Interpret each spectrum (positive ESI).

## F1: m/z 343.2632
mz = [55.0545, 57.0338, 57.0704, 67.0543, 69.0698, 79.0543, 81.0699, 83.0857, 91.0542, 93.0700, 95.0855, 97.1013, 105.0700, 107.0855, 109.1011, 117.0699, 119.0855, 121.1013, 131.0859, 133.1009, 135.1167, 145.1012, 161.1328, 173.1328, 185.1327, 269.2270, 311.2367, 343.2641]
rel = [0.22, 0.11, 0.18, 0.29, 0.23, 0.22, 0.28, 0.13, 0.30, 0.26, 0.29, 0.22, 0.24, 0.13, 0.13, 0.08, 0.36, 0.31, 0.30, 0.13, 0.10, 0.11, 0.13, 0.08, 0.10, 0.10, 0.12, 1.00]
label = ["C4H7+", "C3H5O+", "C4H9+", "C5H7+", "C5H9+", "C6H7+", "C6H9+", "C6H11+", "C7H7+", "C7H9+", "C7H11+", "C7H13+", "C8H9+", "C8H11+", "C8H13+", "C9H9+", "C9H11+", "C9H13+", "C10H11+", "C10H13+", "C10H15+", "C11H13+ loss of C12H22O2", "C12H17+ loss of C11H18O2", "C13H17+ loss of C10H18O2", "C14H17+ loss of C9H18O2", "C20H29+ loss of C3H6O2", "C22H31O+ loss of CH4O", "C23H35O2+ precursor"]
What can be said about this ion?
The ion is C23H35O2+. Estimated probability 0.99. Observed at 6.6 min.

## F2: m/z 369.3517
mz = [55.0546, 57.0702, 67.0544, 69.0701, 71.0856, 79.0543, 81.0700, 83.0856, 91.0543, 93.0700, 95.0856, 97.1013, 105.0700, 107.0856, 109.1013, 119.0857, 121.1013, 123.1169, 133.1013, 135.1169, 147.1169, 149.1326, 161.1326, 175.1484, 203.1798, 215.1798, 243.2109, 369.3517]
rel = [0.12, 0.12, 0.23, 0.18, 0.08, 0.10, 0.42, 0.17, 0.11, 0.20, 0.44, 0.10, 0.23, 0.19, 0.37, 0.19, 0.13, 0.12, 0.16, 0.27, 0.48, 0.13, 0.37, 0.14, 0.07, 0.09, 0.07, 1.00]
label = ["C4H7+", "C4H9+", "C5H7+", "C5H9+", "C5H11+", "C6H7+", "C6H9+", "C6H11+", "C7H7+", "C7H9+", "C7H11+", "C7H13+", "C8H9+", "C8H11+", "C8H13+", "C9H11+", "C9H13+", "C9H15+", "C10H13+", "C10H15+", "C11H15+", "C11H17+", "C12H17+", "C13H19+ loss of C14H26", "C15H23+ loss of C12H22", "C16H23+ loss of C11H22", "C18H27+ loss of C9H18", "C27H45+ precursor"]
What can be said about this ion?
The ion is C27H45+. Estimated probability 1.00. Observed at 6.6 min.

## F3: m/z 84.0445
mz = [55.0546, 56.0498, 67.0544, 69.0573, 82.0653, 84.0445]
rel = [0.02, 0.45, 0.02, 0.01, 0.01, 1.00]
label = ["", "C3H6N+ loss of CO", "", "", "", "C4H6NO+ precursor"]
What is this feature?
The ion is C4H6NO+. May be an in-source fragment. Estimated probability 0.99. Observed at 6.6 min.

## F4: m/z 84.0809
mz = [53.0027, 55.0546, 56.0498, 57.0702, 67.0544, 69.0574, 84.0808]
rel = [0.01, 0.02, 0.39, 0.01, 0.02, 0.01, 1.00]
label = ["", "C4H7+ loss of CH3N", "C3H6N+ loss of C2H4", "", "C5H7+ loss of NH3", "", "C5H10N+ precursor"]
Best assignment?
The ion is C5H10N+. Estimated probability 1.00. Observed at 6.6 min.

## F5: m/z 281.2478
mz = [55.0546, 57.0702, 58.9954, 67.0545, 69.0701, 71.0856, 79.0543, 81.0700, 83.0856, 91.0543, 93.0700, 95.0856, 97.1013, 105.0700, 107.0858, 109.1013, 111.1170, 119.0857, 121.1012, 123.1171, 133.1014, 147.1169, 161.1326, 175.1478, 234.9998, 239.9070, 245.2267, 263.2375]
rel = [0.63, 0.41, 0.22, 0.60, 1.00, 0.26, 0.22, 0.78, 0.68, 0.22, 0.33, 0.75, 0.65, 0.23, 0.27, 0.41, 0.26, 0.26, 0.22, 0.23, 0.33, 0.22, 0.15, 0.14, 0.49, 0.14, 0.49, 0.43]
label = ["C4H7+", "C4H9+", "", "C5H7+", "C5H9+", "C5H11+", "C6H7+", "C6H9+", "C6H11+ loss of C12H22O2", "C7H7+ loss of C11H26O2", "C7H9+ loss of C11H24O2", "C7H11+ loss of C11H22O2", "C7H13+ loss of C11H20O2", "C8H9+ loss of C10H24O2", "C8H11+ loss of C10H22O2", "C8H13+ loss of C10H20O2", "C8H15+ loss of C10H18O2", "C9H11+ loss of C9H22O2", "C9H13+ loss of C9H20O2", "C9H15+ loss of C9H18O2", "C10H13+ loss of C8H20O2", "C11H15+ loss of C7H18O2", "", "", "", "", "C18H29+ loss of 2 H2O", "C18H31O+ loss of H2O"]
What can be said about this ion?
C18H32O2, seen as [M+H]+: FA 18:2. Observed at 6.7 min.

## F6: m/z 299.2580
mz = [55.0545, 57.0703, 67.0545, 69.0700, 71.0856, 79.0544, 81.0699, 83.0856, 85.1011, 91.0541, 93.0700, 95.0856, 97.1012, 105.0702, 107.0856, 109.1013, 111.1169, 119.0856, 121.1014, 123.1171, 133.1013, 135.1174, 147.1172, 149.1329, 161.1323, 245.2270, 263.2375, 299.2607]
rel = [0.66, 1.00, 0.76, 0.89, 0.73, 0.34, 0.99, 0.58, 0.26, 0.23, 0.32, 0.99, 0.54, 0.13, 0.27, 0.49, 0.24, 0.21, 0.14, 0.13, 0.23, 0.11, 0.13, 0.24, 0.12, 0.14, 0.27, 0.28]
label = ["C4H7+", "C4H9+", "C5H7+", "C5H9+", "C5H11+", "C6H7+", "C6H9+", "C6H11+", "C6H13+", "C7H7+", "C7H9+", "C7H11+", "C7H13+", "C8H9+ loss of C10H26O3", "C8H11+ loss of C10H24O3", "C8H13+ loss of C10H22O3", "C8H15+ loss of C10H20O3", "C9H11+ loss of C9H24O3", "C9H13+ loss of C9H22O3", "C9H15+ loss of C9H20O3", "C10H13+ loss of C8H22O3", "C10H15+ loss of C8H20O3", "C11H15+ loss of C7H20O3", "C11H17+ loss of C7H18O3", "C12H17+ loss of C6H18O3", "C18H29+ loss of 3 H2O", "C18H31O+ loss of 2 H2O", "C18H35O3+ precursor"]
Identity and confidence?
The ion is C18H35O3+. Estimated probability 1.00. Observed at 6.7 min.

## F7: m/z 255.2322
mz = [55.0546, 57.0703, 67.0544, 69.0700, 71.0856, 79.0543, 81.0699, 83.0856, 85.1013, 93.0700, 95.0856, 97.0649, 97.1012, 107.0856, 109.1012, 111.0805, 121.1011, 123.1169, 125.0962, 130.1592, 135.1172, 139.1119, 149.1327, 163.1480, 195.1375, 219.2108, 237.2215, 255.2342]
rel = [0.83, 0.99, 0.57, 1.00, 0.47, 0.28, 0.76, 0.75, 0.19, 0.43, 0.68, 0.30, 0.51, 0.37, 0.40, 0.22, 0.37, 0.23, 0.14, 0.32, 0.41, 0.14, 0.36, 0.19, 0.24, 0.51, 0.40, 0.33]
label = ["C4H7+", "C4H9+ loss of C12H22O2", "C5H7+ loss of C11H24O2", "C5H9+ loss of C11H22O2", "C5H11+ loss of C11H20O2", "C6H7+ loss of C10H24O2", "C6H9+ loss of C10H22O2", "C6H11+ loss of C10H20O2", "C6H13+ loss of C10H18O2", "C7H9+ loss of C9H22O2", "C7H11+ loss of C9H20O2", "C6H9O+ loss of C10H22O", "C7H13+ loss of C9H18O2", "C8H11+ loss of C8H20O2", "C8H13+ loss of C8H18O2", "C7H11O+ loss of C9H20O", "C9H13+ loss of C7H18O2", "C9H15+ loss of C7H16O2", "C8H13O+ loss of C8H18O", "", "C10H15+ loss of C6H16O2", "C9H15O+ loss of C7H16O", "", "", "", "C16H27+ loss of 2 H2O", "C16H29O+ loss of H2O", "C16H31O2+ precursor"]
What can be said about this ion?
The ion is C16H31O2+. Estimated probability 1.00. Observed at 6.7 min.

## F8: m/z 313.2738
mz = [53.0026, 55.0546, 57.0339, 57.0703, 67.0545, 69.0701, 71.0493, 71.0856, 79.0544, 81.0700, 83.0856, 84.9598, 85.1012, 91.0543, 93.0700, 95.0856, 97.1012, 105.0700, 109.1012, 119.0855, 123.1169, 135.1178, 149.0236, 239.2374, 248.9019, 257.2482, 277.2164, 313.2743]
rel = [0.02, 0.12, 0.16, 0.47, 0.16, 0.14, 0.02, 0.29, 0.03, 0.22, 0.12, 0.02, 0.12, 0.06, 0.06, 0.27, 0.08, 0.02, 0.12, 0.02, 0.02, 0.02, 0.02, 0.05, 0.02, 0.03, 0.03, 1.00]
label = ["C3HO+", "C4H7+", "C3H5O+", "C4H9+", "C5H7+", "C5H9+", "", "C5H11+", "C6H7+", "C6H9+", "C6H11+", "", "C6H13+", "C7H7+", "C7H9+", "C7H11+", "C7H13+", "C8H9+", "C8H13+", "C9H11+ loss of C10H26O3", "C9H15+ loss of C10H22O3", "", "", "C16H31O+ loss of C3H6O2", "", "C16H33O2+ loss of C3H4O", "", "C19H37O3+ precursor"]
What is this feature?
The ion is C19H37O3+. Estimated probability 1.00. Observed at 6.7 min.

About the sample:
Sample origin: Mus musculus
Instrument: Q Exactive
Material: large intestine tissue
Setting: 2.5 cm from anus
Time: 12 days post infection
Method: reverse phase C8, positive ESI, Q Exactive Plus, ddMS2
Treatment: uninfected control
Health: healthy
Data set: Mice GIMap Large-Intestine Positive
